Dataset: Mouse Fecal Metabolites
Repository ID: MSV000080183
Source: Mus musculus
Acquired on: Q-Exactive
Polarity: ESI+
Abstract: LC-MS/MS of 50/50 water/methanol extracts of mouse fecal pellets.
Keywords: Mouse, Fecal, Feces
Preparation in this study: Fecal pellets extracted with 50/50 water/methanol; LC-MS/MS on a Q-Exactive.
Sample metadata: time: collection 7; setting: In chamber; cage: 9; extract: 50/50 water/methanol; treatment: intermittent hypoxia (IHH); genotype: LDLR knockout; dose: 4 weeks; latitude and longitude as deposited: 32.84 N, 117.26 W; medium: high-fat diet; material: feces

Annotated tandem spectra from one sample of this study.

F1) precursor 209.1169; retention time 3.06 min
strong (>30%): 111.044 [C6H7O2+ (C6H10O lost)] 83.049 [C5H7O+] 153.127 [C10H17O+ (C2O2 lost)] 163.112 [C11H15O+ (CH2O2 lost)] 111.081 [C7H11O+ (C5H6O2 lost)] 135.117 [C10H15+ (C2H2O3 lost)]
medium (5-30%): 67.055 [C5H7+] 93.070 [C7H9+] 191.107 [C12H15O2+ (H2O lost)] 145.101 [C11H13+ (CH2O2 + H2O lost)] 81.070 [C6H9+] 181.125 121.101 [C9H13+ (C3H4O3 lost)] 107.086 [C8H11+] 55.018 [C3H3O+] 97.065 [C6H9O+] 79.054 [C6H7+] 119.086 [C9H11+ (C3H6O3 lost)] 147.117 [C11H15+ (CH2O3 lost)] 95.085 [C7H11+] 209.120 149.096 [C10H13O+ (C2H4O2 lost)]
-> Composition C12H17O3+; not identified further. Estimated probability 1.00.

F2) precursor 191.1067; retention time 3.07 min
strong (>30%): 163.112 [C11H15O+ (CO lost)] 191.107 [C12H15O2+ (precursor)] 145.101 [C11H13+ (CH2O2 lost)] 173.096 [C12H13O+ (H2O lost)]
medium (5-30%): 131.086 [C10H11+ (C2H4O2 lost)] 121.101 [C9H13+ (C3H2O2 lost)] 135.117 [C10H15+ (C2O2 lost)] 107.086 [C8H11+ (C4H4O2 lost)] 147.119 119.086 [C9H11+ (C3H4O2 lost)] 93.070 [C7H9+ (C5H6O2 lost)] 149.096 [C10H13O+ (C2H2O lost)] 105.070 [C8H9+ (C4H6O2 lost)] 91.054 [C7H7+] 164.116 79.054 [C6H7+] 161.060 [C10H9O2+ (C2H6 lost)] 67.055 [C5H7+] 133.102 [C10H13+ (C2H2O2 lost)] 147.081 [C10H11O+ (C2H4O lost)] 155.088 81.070 [C6H9+]
-> Composition C12H15O2+; not identified further. Estimated probability 1.00.

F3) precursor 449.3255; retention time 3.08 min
strong (>30%): 225.076 [C11H13O5+] 179.070 [C10H11O3+] 99.081 [C6H11O+]
medium (5-30%): 81.070 [C6H9+] 287.200 [C19H27O2+] 449.327 [C27H45O5+ (precursor)] 181.050 [C9H9O4+] 86.097 433.332 145.102 [C11H13+] 69.070 [C5H9+] 271.205 [C19H27O+] 137.062 431.318 [C27H43O4+ (H2O lost)] 165.055 [C9H9O3+] 159.117 [C12H15+] 107.086 [C8H11+] 109.101 [C8H13+] 95.087 [C7H11+] 125.096 [C8H13O+] 147.117 [C11H15+] 70.066
-> Precursor ion composition C27H45O5+; no structure assigned.

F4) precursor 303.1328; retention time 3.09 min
strong (>30%): 257.128 [C15H17N2O2+ (CH2O2 lost)] 180.102 [C10H14NO2+]
medium (5-30%): 285.123 [C16H17N2O3+ (H2O lost)] 303.134 [C16H19N2O4+ (precursor)] 229.134 [C14H17N2O+ (C2H2O3 lost)] 258.132 124.076 [C7H10NO+] 181.106 243.113 [C14H15N2O2+ (C2H4O2 lost)] 286.127
weak (<5%): 126.022 259.144 138.092 230.137 95.085 81.070 214.123 212.107 137.060 240.102 228.089 109.101
-> Composition C16H19N2O4+; not identified further. Estimated probability 0.99.

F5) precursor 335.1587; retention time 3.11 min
strong (>30%): 257.128 [C15H17N2O2+ (C2H6O3 lost)] 285.123 [C16H17N2O3+ (CH6O2 lost)] 303.133 [C16H19N2O4+ (CH4O lost)]
medium (5-30%): 258.132 210.113 [C11H16NO3+] 286.126 91.054 [C7H7+] 304.137 243.113 [C14H15N2O2+ (C3H8O3 lost)] 109.101 [C8H13+] 95.086 [C7H11+] 209.133 [C16H17+] 183.175 229.134 [C14H17N2O+] 81.070 [C6H9+] 126.022 107.086 [C8H11+] 259.145 [C15H19N2O2+ (C2H4O3 lost)] 123.117 [C9H15+] 166.086 [C9H12NO2+] 227.143 [C16H19O+]
weak (<5%): 165.164
-> Likely formula C17H22N2O5 ([M+H]+, ion C17H23N2O5+). Estimated probability 0.94.

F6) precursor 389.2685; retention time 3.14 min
strong (>30%): 353.247 [C24H33O2+ (2 H2O lost)] 149.023 371.258 [C24H35O3+ (H2O lost)] 95.086 [C7H11+] 159.117 [C12H15+]
medium (5-30%): 335.237 [C24H31O+ (3 H2O lost)] 354.251 147.117 [C11H15+] 107.086 [C8H11+] 145.101 [C11H13+] 81.070 [C6H9+] 211.148 [C16H19+] 133.101 [C10H13+] 109.101 [C8H13+] 119.086 [C9H11+] 126.022 121.101 [C9H13+] 167.109 93.070 [C7H9+] 161.132 [C12H17+] 157.101 [C12H13+] 105.070 [C8H9+]
-> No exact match. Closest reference: 9-acetyl-17-hydroxy-10,14-dimethyl-20-oxahexacyclo[11.9.0.0<2,10>.0<4,9>.0<14, 19>.0<19,21>]docosane, CC(=O)C12CCCCC1CC1C3CC4OC45CC(O)CCC5(C)C3CCC12C ([M+H]+ 387.2894), shifted by +1.9793 (+O -CH2). So [M+H]+ of C24H36O4. Treat the relationship as a lead only.

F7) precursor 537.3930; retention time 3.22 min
strong (>30%): 148.004 84.081 [C5H10N+] 129.102 [C6H13N2O+] 537.391 [C30H53N2O6+ (precursor)] 130.086 [C6H12NO2+] 147.113 [C6H15N2O2+]
medium (5-30%): 126.022 86.096 [C5H12N+] 501.371 [C30H49N2O4+ (2 H2O lost)] 95.086 [C7H11+] 502.261 70.065 [C4H8N+] 519.381 [C30H51N2O5+ (H2O lost)] 137.060 [C8H9O2+] 105.034 [C7H5O+] 109.101 [C8H13+] 107.086 [C8H11+] 93.070 [C7H9+] 161.132 [C12H17+] 520.268 71.049 [C4H7O+] 81.070 [C6H9+]
-> Likely formula C30H52N2O6 ([M+H]+, ion C30H53N2O6+). Estimated probability 0.96.
Structure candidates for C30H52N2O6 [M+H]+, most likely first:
Lys-bMCA, CC(CCC(=O)NC(CCCCN)C(=O)O)C1CCC2C3C(O)C(O)C4CC(O)CCC4(C)C3CCC12C (in silico): 0.07
Lys-CA, CC(CCC(=O)NC(CCCCN)C(=O)O)C1CCC2C3C(O)CC4CC(O)CCC4(C)C3CC(O)C12C: 0.05
none of these: 0.88

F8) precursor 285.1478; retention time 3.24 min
strong (>30%): 171.080 [C12H11O+] 107.049 [C7H7O+] 133.065 [C9H9O+]
medium (5-30%): 159.080 [C11H11O+] 147.081 [C10H11O+] 81.070 [C6H9+] 172.084 249.127 [C18H17O+ (2 H2O lost)] 121.065 [C8H9O+] 267.138 [C18H19O2+ (H2O lost)] 127.076 [C7H11O2+] 108.052 151.075 [C9H11O2+] 109.065 [C7H9O+] 95.086 [C7H11+] 135.080 [C9H11O+] 173.097 [C12H13O+]
weak (<5%): 107.086 [C8H11+] 105.070 [C8H9+] 147.117 [C11H15+] 134.068 93.070 [C7H9+]
-> Composition C18H21O3+; not identified further. Estimated probability 1.00.

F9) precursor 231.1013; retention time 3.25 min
strong (>30%): 121.065 [C8H9O+] 137.060 [C8H9O2+ (C6H6O lost)] 231.102 [C14H15O3+ (precursor)]
medium (5-30%): 123.044 [C7H7O2+] 107.049 [C7H7O+] 93.070 [C7H9+] 122.068 138.063 109.065 [C7H9O+] 91.054 [C7H7+] 213.094
weak (<5%): 81.070 [C6H9+] 95.086 103.055 [C8H7+] 107.087 105.071 161.135 131.087 187.151 185.136 72.082 86.097
-> Formula C14H14O3, ion [M+H]+. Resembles Dihydroresveratrol (Oc1cc(O)cc(CCc2ccc(O)cc2)c1) but not peak for peak; possibly an isomer.

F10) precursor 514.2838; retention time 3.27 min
strong (>30%): 126.022 [C2H8NO3S+]
medium (5-30%): 335.236 [C24H31O+] 353.247 [C24H33O2+] 478.262 [C26H40NO5S+ (2 H2O lost)] 159.117 [C12H15+] 307.241 [C23H31+] 95.085 [C7H11+] 462.267 337.252 [C24H33O+] 325.252 [C23H33O+] 208.064 [C7H14NO4S+] 199.148 [C15H19+] 209.132 [C16H17+] 147.117 [C11H15+] 317.226 [C24H29+] 145.101 [C11H13+] 253.195 [C19H25+] 213.164 [C16H21+] 109.101 [C8H13+] 336.239 157.101 [C12H13+] 227.143 [C16H19O+]
-> Likely formula C26H43NO7S ([M+H]+, ion C26H44NO7S+). Estimated probability 0.88.
Structure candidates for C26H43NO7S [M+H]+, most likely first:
7-oxo-taurodeoxycholate, CC(CCC(=O)NCCS(=O)(=O)O)C1CCC2C3C(=O)CC4CC(O)CCC4(C)C3CC(O)C12C: 0.54
none of these: 0.46

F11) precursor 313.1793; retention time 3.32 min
strong (>30%): 267.174 [C19H23O+ (CH2O2 lost)] 211.112 [C15H15O+]
medium (5-30%): 268.177 295.210 123.044 [C7H7O2+] 95.086 [C7H11+] 81.070 [C6H9+] 209.133 [C16H17+] 173.099 107.087 [C8H11+] 187.112 [C13H15O+] 249.164 [C19H21+ (CH2O2 + H2O lost)] 133.101 [C10H13+] 119.086 [C9H11+] 269.188 [C19H25O+ (CO2 lost)] 171.083 145.101 [C11H13+] 212.115 225.127 [C16H17O+ (C4H8O2 lost)] 147.083 159.119 93.070 [C7H9+]
-> Composition C20H25O3+; not identified further. Estimated probability 1.00.

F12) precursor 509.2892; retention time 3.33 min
strong (>30%): 85.029 [C4H5O2+] 509.290 [C23H45N2O8S+ (precursor)] 126.022 [C2H8NO3S+] 384.274 [C21H38NO5+] 259.190 [C14H27O4+]
medium (5-30%): 60.081 [C3H10N+] 144.102 [C7H14NO2+] 177.164 [C13H21+] 95.086 [C7H11+] 385.278 121.101 [C9H13+] 330.174 [C16H28NO4S+] 81.070 [C6H9+] 383.291 [C21H39N2O4+] 195.175 [C13H23O+] 109.101 [C8H13+] 348.185 [C16H30NO5S+] 180.102 [C10H14NO2+] 107.086 [C8H11+] 187.148 [C14H19+] 162.113 [C7H16NO3+] 123.055 [C6H7N2O+]
-> Likely formula C23H44N2O8S ([M+H]+, ion C23H45N2O8S+). Likely class: Fatty Acyls. Estimated probability 0.95.
Structure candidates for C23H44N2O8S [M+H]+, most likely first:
C[N+](C)(C)CC(CC(=O)[O-])OC(=O)CCCCCCCCCCCCC(=O)NCCS(=O)(=O)O (in silico): 0.22
none of these: 0.78

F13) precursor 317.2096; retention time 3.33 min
strong (>30%): 317.211 [C20H29O3+ (precursor)] 151.112 [C10H15O+] 166.086 148.076 163.148 [C12H19+] 95.086 [C7H11+] 107.086 [C8H11+] 253.195 [C19H25+ (CH2O2 + H2O lost)] 194.082 299.205 81.070 [C6H9+] 187.149 [C14H19+]
medium (5-30%): 133.101 [C10H13+] 121.101 [C9H13+] 145.102 [C11H13+] 93.070 [C7H9+] 271.205 [C19H27O+ (CH2O2 lost)] 123.117 [C9H15+] 109.101 [C8H13+] 257.128 301.187 147.117 [C11H15+]
-> Composition C20H29O3+; not identified further. Estimated probability 0.98.

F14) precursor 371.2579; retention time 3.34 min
strong (>30%): 353.247 [C24H33O2+ (H2O lost)] 355.263 371.259 [C24H35O3+ (precursor)] 159.117 [C12H15+] 95.085 [C7H11+] 335.237 [C24H31O+ (2 H2O lost)] 145.101 [C11H13+] 107.086 [C8H11+]
medium (5-30%): 133.101 [C10H13+] 81.070 [C6H9+] 354.251 147.117 [C11H15+] 121.101 [C9H13+] 199.148 [C15H19+] 157.101 [C12H13+] 211.148 [C16H19+] 93.070 [C7H9+] 119.086 [C9H11+] 213.164 [C16H21+] 105.070 [C8H9+] 173.133 [C13H17+] 161.133 [C12H17+]
-> Composition C24H35O3+; not identified further. Likely class: Steroids and steroid derivatives. May be an in-source fragment. Estimated probability 1.00.

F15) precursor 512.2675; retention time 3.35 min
strong (>30%): 126.022 [C2H8NO3S+]
medium (5-30%): 387.253 [C24H35O4+] 208.064 [C7H14NO4S+] 105.070 [C8H9+] 351.232 [C24H31O2+] 323.236 147.117 [C11H15+] 95.086 [C7H11+] 145.101 [C11H13+] 369.242 [C24H33O3+] 107.086 [C8H11+] 133.101 [C10H13+] 159.117 [C12H15+] 333.220 476.246 448.252 157.101 [C12H13+] 175.112 [C12H15O+] 81.070 [C6H9+] 388.257 93.070 [C7H9+] 494.257 [C26H40NO6S+ (H2O lost)]
-> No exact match. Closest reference: taurohyocholic acid, CC(CCC(=O)NCCS(=O)(=O)O)C1CCC2C3C(O)C(O)C4CC(O)CCC4(C)C3CCC12C ([M+H-2H2O]+ 480.2778), shifted by +31.9898 (+O2). That gives C26H42NO7S+. Most simply two more oxygens, position undetermined. The scaffold is a hypothesis.

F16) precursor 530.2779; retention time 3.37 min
strong (>30%): 387.253 [C24H35O4+] 126.022 [C2H8NO3S+]
medium (5-30%): 388.256 512.268 [C26H42NO7S+ (H2O lost)] 95.086 [C7H11+] 513.271 93.070 [C7H9+] 147.117 [C11H15+] 107.086 [C8H11+] 81.070 [C6H9+] 109.101 [C8H13+] 208.064 [C7H14NO4S+] 145.101 [C11H13+] 121.101 [C9H13+] 159.117 [C12H15+] 105.070 [C8H9+] 133.101 [C10H13+]
weak (<5%): 323.236 199.148 [C15H19+] 135.117 305.225 161.132
-> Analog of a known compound (CC(CCC(=O)NCCS(=O)(=O)O)C1CCC2C3C=CC4CC(=O)CCC4(C)C3CC(O)C12C); mass difference +34.0055, +H2O2. Likely C26H43NO8S, observed as [M+H]+. The scaffold is a hypothesis.

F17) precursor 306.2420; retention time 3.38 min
strong (>30%): 306.242 [C19H32NO2+ (precursor)] 91.054 [C7H7+]
medium (5-30%): 214.180 [C12H24NO2+ (C7H8 lost)] 58.066 [C3H8N+]
weak (<5%): 92.057 215.183 95.086 [C7H11+] 81.070 [C6H9+] 126.022 180.102 [C10H14NO2+] 164.071 [C9H10NO2+] 109.101 107.086 133.101 119.086 121.101 99.080 199.991 159.116 181.105 93.070 71.086
-> Likely formula C19H32NO2 ([M]+, ion C19H32NO2+). Likely class: Benzene and substituted derivatives. Estimated probability 0.94.
Structure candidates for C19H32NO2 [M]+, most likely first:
C[N+](C)(CCCCCCCCCC(=O)O)Cc1ccccc1 (in silico): 0.21
none of these: 0.79

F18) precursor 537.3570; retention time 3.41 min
strong (>30%): 129.066 [C5H9N2O2+] 147.077 [C5H11N2O3+] 130.050 [C5H8NO3+] 520.310 126.022
medium (5-30%): 84.044 [C4H6NO+] 148.004 83.061 [C4H7N2+] 70.065 337.253 101.071 [C4H9N2O+] 159.117 [C12H15+] 95.086 [C7H11+] 109.101 [C8H13+] 107.086 [C8H11+] 501.334 [C29H45N2O5+ (2 H2O lost)] 145.101 [C11H13+] 119.086 [C9H11+] 102.055 [C4H8NO2+] 180.102 86.096 133.101 [C10H13+]
-> Formula C29H48N2O7, ion [M+H]+. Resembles Gln-CA (CC(CCC(=O)NC(CCC(N)=O)C(=O)O)C1CCC2C3C(O)CC4CC(O)CCC4(C)C3CC(O)C12C) but not peak for peak; possibly an isomer.

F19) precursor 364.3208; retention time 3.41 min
strong (>30%): 364.321 [C23H42NO2+ (precursor)] 91.054 [C7H7+]
medium (5-30%): 272.258 [C16H34NO2+ (C7H8 lost)] 126.022 58.066 [C3H8N+] 256.264 [C16H34NO+] 254.248 [C16H32NO+] 95.086 [C7H11+] 221.154 [C14H21O2+]
weak (<5%): 81.070 [C6H9+] 93.070 [C7H9+] 346.167 267.174 119.086 [C9H11+] 92.058 329.211 109.101 [C8H13+] 121.101 [C9H13+] 107.086 [C8H11+] 203.143 273.261 185.133 [C14H17+]
-> Composition C23H42NO2+; not identified further. Estimated probability 0.95.
Structure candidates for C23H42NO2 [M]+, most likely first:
benzoxonium chloride, CCCCCCCCCCCC[N+](CCO)(CCO)Cc1ccccc1: 0.14
C[N+](C)(CCCCCCCCCCCCC(O)CO)Cc1ccccc1 (in silico): 0.05
none of these: 0.81

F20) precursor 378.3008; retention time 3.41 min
strong (>30%): 378.301 [C23H40NO3+ (precursor)] 91.054 [C7H7+]
medium (5-30%): 286.237 [C16H32NO3+ (C7H8 lost)] 58.066 [C3H8N+] 270.242 [C16H32NO2+] 95.086 [C7H11+] 126.022
weak (<5%): 81.070 [C6H9+] 235.169 [C15H23O2+] 109.101 [C8H13+] 287.245 121.103 92.057 107.086 [C8H11+] 86.097 [C5H12N+] 133.101 [C10H13+] 268.231 93.070 [C7H9+] 105.071 [C8H9+] 119.087 69.070 [C5H9+] 131.086 [C10H11+]
-> Composition C23H40NO3+; not identified further. Estimated probability 1.00.
